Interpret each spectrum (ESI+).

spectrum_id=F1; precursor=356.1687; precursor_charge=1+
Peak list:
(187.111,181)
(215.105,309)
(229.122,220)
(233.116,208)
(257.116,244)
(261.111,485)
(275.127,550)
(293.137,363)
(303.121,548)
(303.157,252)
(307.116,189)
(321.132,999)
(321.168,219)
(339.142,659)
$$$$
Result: Ion C17H26NO7+, likely [M+NH4]+ of C17H22O7; structure open. Eluted at 4.9 min.
Annotated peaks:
187.111 C13H15O+ loss of C4H11NO6
215.105 C14H15O2+ loss of C3H11NO5
229.122 C15H17O2+ loss of C2H9NO5
233.116 C14H17O3+ loss of C3H9NO4
257.116 C16H17O3+ loss of CH9NO4
261.111 C15H17O4+ loss of C2H9NO3
275.127 C16H19O4+ loss of CH7NO3
293.137 C16H21O5+ loss of CH5NO2
303.121 C17H19O5+ loss of 2 H2O + NH3
307.116 C16H19O6+ loss of CH7NO
321.132 C17H21O6+ loss of H2O + NH3
339.142 C17H23O7+ loss of NH3

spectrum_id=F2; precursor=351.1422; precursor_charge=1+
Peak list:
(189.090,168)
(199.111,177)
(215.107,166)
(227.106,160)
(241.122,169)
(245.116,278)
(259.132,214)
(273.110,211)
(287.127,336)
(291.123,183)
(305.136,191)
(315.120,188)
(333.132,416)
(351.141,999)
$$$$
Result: The ion is C18H23O7+. Eluted at 4.9 min.
Annotated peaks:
189.090 C12H13O2+ loss of C6H10O5
199.111 C14H15O+ loss of C4H8O6
227.106 C15H15O2+ loss of C3H8O5
241.122 C16H17O2+ loss of C2H6O5
245.116 C15H17O3+ loss of C3H6O4
259.132 C16H19O3+ loss of C2H4O4
273.110 C16H17O4+ loss of C2H6O3
287.127 C17H19O4+ loss of CH2O2 + H2O
305.136 C17H21O5+ loss of CH2O2
315.120 C18H19O5+ loss of 2 H2O
333.132 C18H21O6+ loss of H2O
351.141 C18H23O7+ precursor

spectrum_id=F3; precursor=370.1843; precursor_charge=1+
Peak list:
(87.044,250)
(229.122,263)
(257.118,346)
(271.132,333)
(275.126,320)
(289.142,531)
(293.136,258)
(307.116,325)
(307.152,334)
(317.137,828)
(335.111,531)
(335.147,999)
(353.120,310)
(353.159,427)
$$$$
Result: Ion C18H28NO7+, likely [M+NH4]+ of C18H24O7; structure open. Eluted at 4.9 min.
Annotated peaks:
87.044 C4H7O2+
229.122 C15H17O2+ loss of C3H11NO5
271.132 C17H19O3+ loss of CH9NO4
275.126 C16H19O4+ loss of C2H9NO3
289.142 C17H21O4+ loss of CH7NO3
293.136 C16H21O5+ loss of C2H7NO2
307.116 C16H19O6+ loss of C2H9NO
307.152 C17H23O5+ loss of CH5NO2
317.137 C18H21O5+ loss of 2 H2O + NH3
335.147 C18H23O6+ loss of H2O + NH3
353.159 C18H25O7+ loss of NH3

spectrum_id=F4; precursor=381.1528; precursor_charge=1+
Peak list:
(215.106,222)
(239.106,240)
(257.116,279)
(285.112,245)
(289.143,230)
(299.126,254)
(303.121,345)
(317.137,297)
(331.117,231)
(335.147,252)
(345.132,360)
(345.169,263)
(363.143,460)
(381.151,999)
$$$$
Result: The ion is C19H25O8+. Eluted at 4.9 min.
Annotated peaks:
215.106 C14H15O2+ loss of C5H10O6
239.106 C16H15O2+ loss of C3H10O6
257.116 C16H17O3+ loss of C3H8O5
285.112 C17H17O4+ loss of C2H8O4
289.143 C17H21O4+ loss of C2H4O4
299.126 C18H19O4+ loss of CH6O4
303.121 C17H19O5+ loss of C2H6O3
317.137 C18H21O5+ loss of CH2O2 + H2O
331.117 C18H19O6+ loss of CH6O2
335.147 C18H23O6+ loss of CH2O2
345.132 C19H21O6+ loss of 2 H2O
363.143 C19H23O7+ loss of H2O
381.151 C19H25O8+ precursor

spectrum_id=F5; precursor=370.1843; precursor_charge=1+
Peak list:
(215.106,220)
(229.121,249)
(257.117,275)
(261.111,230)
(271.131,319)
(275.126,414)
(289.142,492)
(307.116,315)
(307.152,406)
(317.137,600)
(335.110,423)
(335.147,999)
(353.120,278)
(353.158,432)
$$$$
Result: Ion C18H28NO7+, likely [M+NH4]+ of C18H24O7; structure open. Eluted at 5.0 min.
Annotated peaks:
229.121 C15H17O2+ loss of C3H11NO5
257.117 C16H17O3+ loss of C2H11NO4
261.111 C15H17O4+ loss of C3H11NO3
271.131 C17H19O3+ loss of CH9NO4
275.126 C16H19O4+ loss of C2H9NO3
289.142 C17H21O4+ loss of CH7NO3
307.116 C16H19O6+ loss of C2H9NO
307.152 C17H23O5+ loss of CH5NO2
317.137 C18H21O5+ loss of 2 H2O + NH3
335.147 C18H23O6+ loss of H2O + NH3
353.158 C18H25O7+ loss of NH3

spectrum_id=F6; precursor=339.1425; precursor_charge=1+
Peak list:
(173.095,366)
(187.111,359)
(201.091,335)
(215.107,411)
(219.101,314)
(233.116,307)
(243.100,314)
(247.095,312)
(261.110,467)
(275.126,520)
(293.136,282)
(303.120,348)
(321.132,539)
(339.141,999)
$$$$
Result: The ion is C17H23O7+. Eluted at 5.0 min.
Annotated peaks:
173.095 C12H13O+ loss of C5H10O6
187.111 C13H15O+ loss of C4H8O6
201.091 C13H13O2+ loss of C4H10O5
215.107 C14H15O2+ loss of C3H8O5
219.101 C13H15O3+ loss of C4H8O4
233.116 C14H17O3+ loss of C3H6O4
243.100 C15H15O3+ loss of C2H8O4
247.095 C14H15O4+ loss of C3H8O3
261.110 C15H17O4+ loss of C2H6O3
275.126 C16H19O4+ loss of CH2O2 + H2O
303.120 C17H19O5+ loss of 2 H2O
321.132 C17H21O6+ loss of H2O
339.141 C17H23O7+ precursor

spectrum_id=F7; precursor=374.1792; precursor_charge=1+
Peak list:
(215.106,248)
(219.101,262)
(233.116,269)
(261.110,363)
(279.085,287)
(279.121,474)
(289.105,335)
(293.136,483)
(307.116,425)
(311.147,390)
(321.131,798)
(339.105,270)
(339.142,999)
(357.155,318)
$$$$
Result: Ion C17H28NO8+, likely [M+NH4]+ of C17H24O8; structure open. Eluted at 4.9 min.
Annotated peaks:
215.106 C14H15O2+ loss of C3H13NO6
233.116 C14H17O3+ loss of C3H11NO5
261.110 C15H17O4+ loss of C2H11NO4
279.085 C14H15O6+ loss of C3H13NO2
279.121 C15H19O5+ loss of C2H9NO3
289.105 C16H17O5+ loss of CH11NO3
307.116 C16H19O6+ loss of CH9NO2
311.147 C16H23O6+ loss of CH5NO2
321.131 C17H21O6+ loss of 2 H2O + NH3
339.142 C17H23O7+ loss of H2O + NH3

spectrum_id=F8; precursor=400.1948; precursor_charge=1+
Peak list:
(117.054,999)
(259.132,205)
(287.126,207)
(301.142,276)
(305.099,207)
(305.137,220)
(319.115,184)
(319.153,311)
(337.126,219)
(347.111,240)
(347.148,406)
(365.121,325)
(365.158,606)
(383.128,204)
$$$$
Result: Ion C19H30NO8+, likely [M+NH4]+ of C19H26O8; structure open. Eluted at 4.9 min.
Annotated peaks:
117.054 C5H9O3+
259.132 C16H19O3+ loss of C3H11NO5
287.126 C17H19O4+ loss of C2H11NO4
301.142 C18H21O4+ loss of CH9NO4
305.137 C17H21O5+ loss of C2H9NO3
319.115 C17H19O6+ loss of C2H11NO2
319.153 C18H23O5+ loss of CH7NO3
337.126 C17H21O7+ loss of C2H9NO
347.148 C19H23O6+ loss of 2 H2O + NH3
365.158 C19H25O7+ loss of H2O + NH3

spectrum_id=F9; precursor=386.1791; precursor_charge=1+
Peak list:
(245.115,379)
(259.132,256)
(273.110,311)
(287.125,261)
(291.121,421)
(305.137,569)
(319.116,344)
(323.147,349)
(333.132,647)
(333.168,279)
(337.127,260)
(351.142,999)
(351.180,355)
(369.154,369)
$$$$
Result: Ion C18H28NO8+, likely [M+NH4]+ of C18H24O8; structure open. Eluted at 4.9 min.
Annotated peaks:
245.115 C15H17O3+ loss of C3H11NO5
259.132 C16H19O3+ loss of C2H9NO5
273.110 C16H17O4+ loss of C2H11NO4
291.121 C16H19O5+ loss of C2H9NO3
305.137 C17H21O5+ loss of CH7NO3
319.116 C17H19O6+ loss of CH9NO2
323.147 C17H23O6+ loss of CH5NO2
333.132 C18H21O6+ loss of 2 H2O + NH3
337.127 C17H21O7+ loss of CH7NO
351.142 C18H23O7+ loss of H2O + NH3
369.154 C18H25O8+ loss of NH3

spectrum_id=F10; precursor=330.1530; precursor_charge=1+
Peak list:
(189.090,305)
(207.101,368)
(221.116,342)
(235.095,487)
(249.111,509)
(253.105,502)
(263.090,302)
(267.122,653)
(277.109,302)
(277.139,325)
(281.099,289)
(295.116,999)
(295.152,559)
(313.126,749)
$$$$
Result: Ion C15H24NO7+, likely [M+NH4]+ of C15H20O7; structure open. Eluted at 5.0 min.
Annotated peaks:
189.090 C12H13O2+ loss of C3H11NO5
207.101 C12H15O3+ loss of C3H9NO4
221.116 C13H17O3+ loss of C2H7NO4
235.095 C13H15O4+ loss of C2H9NO3
249.111 C14H17O4+ loss of CH7NO3
253.105 C13H17O5+ loss of C2H7NO2
263.090 C14H15O5+ loss of CH9NO2
267.122 C14H19O5+ loss of CH5NO2
295.116 C15H19O6+ loss of H2O + NH3
313.126 C15H21O7+ loss of NH3

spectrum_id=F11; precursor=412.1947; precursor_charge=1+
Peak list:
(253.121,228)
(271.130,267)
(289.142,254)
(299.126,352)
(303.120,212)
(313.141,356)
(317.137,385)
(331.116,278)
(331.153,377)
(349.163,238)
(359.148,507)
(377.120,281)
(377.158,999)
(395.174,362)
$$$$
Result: Ion C20H30NO8+, likely [M+NH4]+ of C20H26O8; structure open. Eluted at 5.1 min.
Annotated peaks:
253.121 C17H17O2+ loss of C3H13NO6
289.142 C17H21O4+ loss of C3H9NO4
299.126 C18H19O4+ loss of C2H11NO4
313.141 C19H21O4+ loss of CH9NO4
317.137 C18H21O5+ loss of C2H9NO3
331.116 C18H19O6+ loss of C2H11NO2
331.153 C19H23O5+ loss of CH7NO3
349.163 C19H25O6+ loss of CH5NO2
359.148 C20H23O6+ loss of 2 H2O + NH3
377.158 C20H25O7+ loss of H2O + NH3

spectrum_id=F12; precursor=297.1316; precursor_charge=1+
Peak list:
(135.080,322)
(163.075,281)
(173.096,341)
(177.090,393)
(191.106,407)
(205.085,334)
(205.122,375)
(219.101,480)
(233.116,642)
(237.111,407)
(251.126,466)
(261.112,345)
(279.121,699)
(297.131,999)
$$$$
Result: The ion is C15H21O6+. Eluted at 5.0 min.
Annotated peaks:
135.080 C9H11O+ loss of C6H10O5
163.075 C10H11O2+ loss of C5H10O4
173.096 C12H13O+ loss of C3H8O5
177.090 C11H13O2+ loss of C4H8O4
191.106 C12H15O2+ loss of C3H6O4
205.085 C12H13O3+ loss of C3H8O3
205.122 C13H17O2+ loss of C2H4O4
219.101 C13H15O3+ loss of C2H6O3
233.116 C14H17O3+ loss of CH2O2 + H2O
237.111 C13H17O4+ loss of C2H4O2
251.126 C14H19O4+ loss of CH2O2
261.112 C15H17O4+ loss of 2 H2O
279.121 C15H19O5+ loss of H2O
297.131 C15H21O6+ precursor

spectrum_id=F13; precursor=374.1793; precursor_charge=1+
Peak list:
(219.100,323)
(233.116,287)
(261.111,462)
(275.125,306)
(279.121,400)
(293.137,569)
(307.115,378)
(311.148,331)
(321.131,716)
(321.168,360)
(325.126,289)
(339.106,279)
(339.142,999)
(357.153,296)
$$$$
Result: Ion C17H28NO8+, likely [M+NH4]+ of C17H24O8; structure open. Eluted at 5.0 min.
Annotated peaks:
233.116 C14H17O3+ loss of C3H11NO5
261.111 C15H17O4+ loss of C2H11NO4
279.121 C15H19O5+ loss of C2H9NO3
293.137 C16H21O5+ loss of CH7NO3
307.115 C16H19O6+ loss of CH9NO2
311.148 C16H23O6+ loss of CH5NO2
321.131 C17H21O6+ loss of 2 H2O + NH3
325.126 C16H21O7+ loss of CH7NO
339.142 C17H23O7+ loss of H2O + NH3
357.153 C17H25O8+ loss of NH3

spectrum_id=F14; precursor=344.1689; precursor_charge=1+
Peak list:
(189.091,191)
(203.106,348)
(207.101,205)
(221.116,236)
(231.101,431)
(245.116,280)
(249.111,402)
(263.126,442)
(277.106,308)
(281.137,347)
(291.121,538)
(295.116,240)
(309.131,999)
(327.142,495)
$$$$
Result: Ion C16H26NO7+, likely [M+NH4]+ of C16H22O7; structure open. Eluted at 5.0 min.
Annotated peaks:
189.091 C12H13O2+ loss of C4H13NO5
203.106 C13H15O2+ loss of C3H11NO5
207.101 C12H15O3+ loss of C4H11NO4
221.116 C13H17O3+ loss of C3H9NO4
231.101 C14H15O3+ loss of C2H11NO4
245.116 C15H17O3+ loss of CH9NO4
249.111 C14H17O4+ loss of C2H9NO3
263.126 C15H19O4+ loss of CH7NO3
277.106 C15H17O5+ loss of CH9NO2
281.137 C15H21O5+ loss of CH5NO2
291.121 C16H19O5+ loss of 2 H2O + NH3
295.116 C15H19O6+ loss of CH7NO
309.131 C16H21O6+ loss of H2O + NH3
327.142 C16H23O7+ loss of NH3

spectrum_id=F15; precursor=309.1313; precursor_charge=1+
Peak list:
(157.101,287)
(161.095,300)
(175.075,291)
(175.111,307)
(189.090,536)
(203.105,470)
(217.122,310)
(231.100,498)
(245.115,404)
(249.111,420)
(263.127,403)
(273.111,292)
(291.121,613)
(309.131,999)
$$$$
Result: The ion is C16H21O6+. Eluted at 4.9 min.
Annotated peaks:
157.101 C12H13+ loss of C4H8O6
161.095 C11H13O+ loss of C5H8O5
175.075 C11H11O2+ loss of C5H10O4
175.111 C12H15O+ loss of C4H6O5
189.090 C12H13O2+ loss of C4H8O4
203.105 C13H15O2+ loss of C3H6O4
231.100 C14H15O3+ loss of C2H6O3
245.115 C15H17O3+ loss of CH2O2 + H2O
249.111 C14H17O4+ loss of C2H4O2
263.127 C15H19O4+ loss of CH2O2
273.111 C16H17O4+ loss of 2 H2O
291.121 C16H19O5+ loss of H2O
309.131 C16H21O6+ precursor

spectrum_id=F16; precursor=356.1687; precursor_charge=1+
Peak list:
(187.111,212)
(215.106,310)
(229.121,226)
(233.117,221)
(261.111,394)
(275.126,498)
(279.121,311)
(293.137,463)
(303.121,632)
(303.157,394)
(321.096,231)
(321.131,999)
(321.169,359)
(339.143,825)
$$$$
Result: Ion C17H26NO7+, likely [M+NH4]+ of C17H22O7; structure open. Eluted at 5.0 min.
Annotated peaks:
187.111 C13H15O+ loss of C4H11NO6
215.106 C14H15O2+ loss of C3H11NO5
229.121 C15H17O2+ loss of C2H9NO5
233.117 C14H17O3+ loss of C3H9NO4
261.111 C15H17O4+ loss of C2H9NO3
275.126 C16H19O4+ loss of CH7NO3
279.121 C15H19O5+ loss of C2H7NO2
293.137 C16H21O5+ loss of CH5NO2
303.121 C17H19O5+ loss of 2 H2O + NH3
321.131 C17H21O6+ loss of H2O + NH3
339.143 C17H23O7+ loss of NH3

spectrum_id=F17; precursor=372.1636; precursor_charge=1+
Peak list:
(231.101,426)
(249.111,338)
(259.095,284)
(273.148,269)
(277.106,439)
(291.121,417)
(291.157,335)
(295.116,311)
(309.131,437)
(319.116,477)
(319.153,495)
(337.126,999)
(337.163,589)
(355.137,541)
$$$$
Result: Ion C17H26NO8+, likely [M+NH4]+ of C17H22O8; structure open. Eluted at 5.0 min.
Annotated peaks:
231.101 C14H15O3+ loss of C3H11NO5
249.111 C14H17O4+ loss of C3H9NO4
259.095 C15H15O4+ loss of C2H11NO4
277.106 C15H17O5+ loss of C2H9NO3
291.121 C16H19O5+ loss of CH7NO3
295.116 C15H19O6+ loss of C2H7NO2
309.131 C16H21O6+ loss of CH5NO2
319.116 C17H19O6+ loss of 2 H2O + NH3
337.126 C17H21O7+ loss of H2O + NH3
355.137 C17H23O8+ loss of NH3

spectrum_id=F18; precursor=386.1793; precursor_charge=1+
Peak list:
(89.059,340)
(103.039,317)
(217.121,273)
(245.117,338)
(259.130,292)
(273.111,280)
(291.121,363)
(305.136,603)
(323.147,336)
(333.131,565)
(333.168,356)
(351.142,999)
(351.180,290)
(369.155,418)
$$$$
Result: Ion C18H28NO8+, likely [M+NH4]+ of C18H24O8; structure open. Eluted at 5.0 min.
Annotated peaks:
89.059 C4H9O2+
103.039 C4H7O3+
217.121 C14H17O2+ loss of C4H11NO6
245.117 C15H17O3+ loss of C3H11NO5
273.111 C16H17O4+ loss of C2H11NO4
291.121 C16H19O5+ loss of C2H9NO3
305.136 C17H21O5+ loss of CH7NO3
323.147 C17H23O6+ loss of CH5NO2
333.131 C18H21O6+ loss of 2 H2O + NH3
351.142 C18H23O7+ loss of H2O + NH3

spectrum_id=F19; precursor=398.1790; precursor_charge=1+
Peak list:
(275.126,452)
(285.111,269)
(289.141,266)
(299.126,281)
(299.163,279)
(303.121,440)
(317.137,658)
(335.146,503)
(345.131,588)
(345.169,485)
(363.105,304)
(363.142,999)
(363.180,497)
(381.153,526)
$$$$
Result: Ion C19H28NO8+, likely [M+NH4]+ of C19H24O8; structure open. Eluted at 5.0 min.
Annotated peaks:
275.126 C16H19O4+ loss of C3H9NO4
285.111 C17H17O4+ loss of C2H11NO4
289.141 C17H21O4+ loss of C2H7NO4
299.126 C18H19O4+ loss of CH9NO4
303.121 C17H19O5+ loss of C2H9NO3
317.137 C18H21O5+ loss of CH7NO3
335.146 C18H23O6+ loss of CH5NO2
345.131 C19H21O6+ loss of 2 H2O + NH3
363.142 C19H23O7+ loss of H2O + NH3
381.153 C19H25O8+ loss of NH3

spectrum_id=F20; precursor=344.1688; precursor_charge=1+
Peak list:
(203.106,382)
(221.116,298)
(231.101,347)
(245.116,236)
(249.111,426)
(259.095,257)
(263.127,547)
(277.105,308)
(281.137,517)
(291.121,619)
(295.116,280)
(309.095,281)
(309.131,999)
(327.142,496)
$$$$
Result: Ion C16H26NO7+, likely [M+NH4]+ of C16H22O7; structure open. Eluted at 4.9 min.
Annotated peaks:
203.106 C13H15O2+ loss of C3H11NO5
221.116 C13H17O3+ loss of C3H9NO4
231.101 C14H15O3+ loss of C2H11NO4
245.116 C15H17O3+ loss of CH9NO4
249.111 C14H17O4+ loss of C2H9NO3
259.095 C15H15O4+ loss of CH11NO3
263.127 C15H19O4+ loss of CH7NO3
277.105 C15H17O5+ loss of CH9NO2
281.137 C15H21O5+ loss of CH5NO2
291.121 C16H19O5+ loss of 2 H2O + NH3
295.116 C15H19O6+ loss of CH7NO
309.131 C16H21O6+ loss of H2O + NH3
327.142 C16H23O7+ loss of NH3

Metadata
Source given for the study: environmental samples
Instrument: Q Exactive
Material: soil dissolved organic matter
Method: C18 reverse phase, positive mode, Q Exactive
Setting: Amazon rain-forest soil
Extract: solid phase extraction (PPL), methanol
Study: Soil DOM
MassIVE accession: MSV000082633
